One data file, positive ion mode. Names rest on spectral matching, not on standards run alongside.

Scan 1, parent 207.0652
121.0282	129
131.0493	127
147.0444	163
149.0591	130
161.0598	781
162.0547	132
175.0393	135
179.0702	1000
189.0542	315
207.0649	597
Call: The ion is C11H11O4+. Confidence 0.99. It comes off at 1.6 min.
Peak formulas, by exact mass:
  121.0282 = C7H5O2+ (C4H6O2 lost)
  131.0493 = C9H7O+ (C2H4O3 lost)
  147.0444 = C9H7O2+ (C2H4O2 lost)
  149.0591 = C9H9O2+ (C2H2O2 lost)
  161.0598 = C10H9O2+ (CH2O2 lost)
  175.0393 = C10H7O3+ (CH4O lost)
  179.0702 = C10H11O3+ (CO lost)
  189.0542 = C11H9O3+ (H2O lost)
  207.0649 = precursor

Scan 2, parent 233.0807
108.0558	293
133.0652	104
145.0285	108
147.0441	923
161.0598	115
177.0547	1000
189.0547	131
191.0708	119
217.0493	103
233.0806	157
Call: Ion formula probably C13H13O4+. Confidence 0.81. It comes off at 1.4 min.
Peak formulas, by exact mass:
  133.0652 = C9H9O+
  145.0285 = C9H5O2+ (C4H8O2 lost)
  147.0441 = C9H7O2+ (C4H6O2 lost)
  161.0598 = C10H9O2+ (C3H4O2 lost)
  177.0547 = C10H9O3+ (C3H4O lost)
  189.0547 = C11H9O3+ (C2H4O lost)
  191.0708 = C11H11O3+ (C2H2O lost)
  217.0493 = C12H9O4+ (CH4 lost)
  233.0806 = precursor

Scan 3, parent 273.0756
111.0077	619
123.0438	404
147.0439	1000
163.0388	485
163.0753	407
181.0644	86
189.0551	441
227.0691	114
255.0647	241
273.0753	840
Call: Ion formula probably C15H13O5+. This ion alone may not settle the call. Confidence 0.85. It comes off at 1.7 min.
Peak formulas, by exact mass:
  111.0077 = C5H3O3+
  123.0438 = C7H7O2+
  147.0439 = C9H7O2+
  163.0388 = C9H7O3+
  181.0644 = C13H9O+ (C2H4O4 lost)
  189.0551 = C11H9O3+ (C4H4O2 lost)
  255.0647 = C15H11O4+ (H2O lost)
  273.0753 = precursor

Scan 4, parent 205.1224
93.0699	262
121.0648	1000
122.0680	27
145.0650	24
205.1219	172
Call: The ion is C13H17O2+. Confidence 1.00. It comes off at 1.4 min.
Peak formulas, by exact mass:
  93.0699 = C7H9+
  121.0648 = C8H9O+ (C5H8O lost)
  205.1219 = precursor

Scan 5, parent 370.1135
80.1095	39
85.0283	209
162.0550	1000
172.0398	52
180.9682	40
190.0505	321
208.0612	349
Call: The ion is C16H20NO9+. Confidence 1.00. It comes off at 1.2 min.
Peak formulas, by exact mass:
  85.0283 = C4H5O2+
  162.0550 = C9H8NO2+
  172.0398 = C10H6NO2+
  190.0505 = C10H8NO3+
  208.0612 = C10H10NO4+

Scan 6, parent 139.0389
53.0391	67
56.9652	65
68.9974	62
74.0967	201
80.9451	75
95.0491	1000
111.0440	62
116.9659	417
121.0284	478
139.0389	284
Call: Likely formula C7H6O3 ([M+H]+, ion C7H7O3+). Confidence 0.99. It comes off at 1.3 min.
Peak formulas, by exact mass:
  53.0391 = C4H5+ (C3H2O3 lost)
  68.9974 = C3HO2+ (C4H6O lost)
  95.0491 = C6H7O+ (CO2 lost)
  111.0440 = C6H7O2+ (CO lost)
  121.0284 = C7H5O2+ (H2O lost)
  139.0389 = precursor
Possible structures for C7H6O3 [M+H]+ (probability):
  4-Hydroxybenzoic acid, O=C(O)c1ccc(O)cc1 0.27
  3-oxocyclohexa-1,4-diene-1-carboxylic acid, O=C1C=CCC(C(=O)O)=C1 0.20
  not listed 0.53

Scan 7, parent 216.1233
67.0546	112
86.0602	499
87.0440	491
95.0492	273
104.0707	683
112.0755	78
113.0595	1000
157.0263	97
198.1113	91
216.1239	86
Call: The ion is C10H18NO4+. Confidence 1.00. It comes off at 1.5 min.
Peak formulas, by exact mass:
  67.0546 = C5H7+
  86.0602 = C4H8NO+
  87.0440 = C4H7O2+
  95.0492 = C6H7O+
  104.0707 = C4H10NO2+
  112.0755 = C6H10NO+
  113.0595 = C6H9O2+
  216.1239 = precursor
Possible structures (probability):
  Fuscoatramide, CC(=CC(=O)NCCCC(=O)O)CCO as [M+H]+ 0.08
  Hopantenic acid, CC(C)(CO)C(O)C(=O)NCCCC(=O)O as [M+H-H2O]+ 0.06
  not listed 0.86

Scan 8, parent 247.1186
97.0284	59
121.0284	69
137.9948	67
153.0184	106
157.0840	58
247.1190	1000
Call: Unknown. It comes off at 1.5 min.

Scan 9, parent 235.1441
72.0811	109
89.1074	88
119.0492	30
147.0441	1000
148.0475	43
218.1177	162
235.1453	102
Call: [M+H]+ of C13H18N2O2. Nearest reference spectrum Coumaroyl putrescin, NCCCCNC(=O)C=Cc1ccc(O)cc1; the fit is partial, so an isomer is as likely. It comes off at 1.1 min.
Peak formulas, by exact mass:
  89.1074 = C4H13N2+
  119.0492 = C8H7O+
  147.0441 = C9H7O2+ (C4H12N2 lost)
  218.1177 = C13H16NO2+ (NH3 lost)
  235.1453 = precursor

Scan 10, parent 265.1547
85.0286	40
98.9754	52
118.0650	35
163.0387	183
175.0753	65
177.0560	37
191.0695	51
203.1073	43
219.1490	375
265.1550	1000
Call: The ion is C14H21N2O3+. Confidence 0.92. It comes off at 1.7 min.
Peak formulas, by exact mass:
  85.0286 = C4H5O2+
  118.0650 = C8H8N+
  163.0387 = C9H7O3+
  175.0753 = C11H11O2+ (C3H10N2O lost)
  191.0695 = C11H11O3+ (C3H10N2 lost)
  203.1073 = C13H15O2+ (CH6N2O lost)
  219.1490 = C13H19N2O+ (CH2O2 lost)
  265.1550 = precursor

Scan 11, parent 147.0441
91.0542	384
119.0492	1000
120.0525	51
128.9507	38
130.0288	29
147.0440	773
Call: The ion is C9H7O2+. Confidence 1.00. It comes off at 1.6 min.
Peak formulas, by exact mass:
  91.0542 = C7H7+ (C2O2 lost)
  119.0492 = C8H7O+ (CO lost)
  147.0440 = precursor

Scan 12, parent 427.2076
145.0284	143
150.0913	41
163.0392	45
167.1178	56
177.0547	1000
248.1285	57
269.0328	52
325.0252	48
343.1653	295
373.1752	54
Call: Likely formula C20H30N2O8 ([M+H]+, ion C20H31N2O8+). Confidence 0.92. It comes off at 1.8 min.
Peak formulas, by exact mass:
  145.0284 = C9H5O2+
  150.0913 = C9H12NO+
  163.0392 = C9H7O3+
  167.1178 = C9H15N2O+
  177.0547 = C10H9O3+
  248.1285 = C14H18NO3+
  343.1653 = C19H23N2O4+ (CH8O4 lost)
  373.1752 = C20H25N2O5+ (3 H2O lost)
Possible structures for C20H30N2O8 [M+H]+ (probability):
  COc1cc(C=CC(=O)NCCCCNCC(=O)C(O)C(O)C(O)CO)ccc1O (in silico) 0.21
  not listed 0.79

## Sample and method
Source given for the study: C57BL/6N
MS platform: Q Exactive
Study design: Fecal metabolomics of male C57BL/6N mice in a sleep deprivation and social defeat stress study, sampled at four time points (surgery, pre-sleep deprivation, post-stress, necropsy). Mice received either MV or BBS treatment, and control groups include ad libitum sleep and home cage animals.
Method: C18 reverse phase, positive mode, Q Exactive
Material: rodent bedding
Time: pre sleep deprivation
Extract: methanol-water (1:1)
Latitude and longitude as deposited: 42.06 N, 87.67 W
Title: ONR Primary - Stool
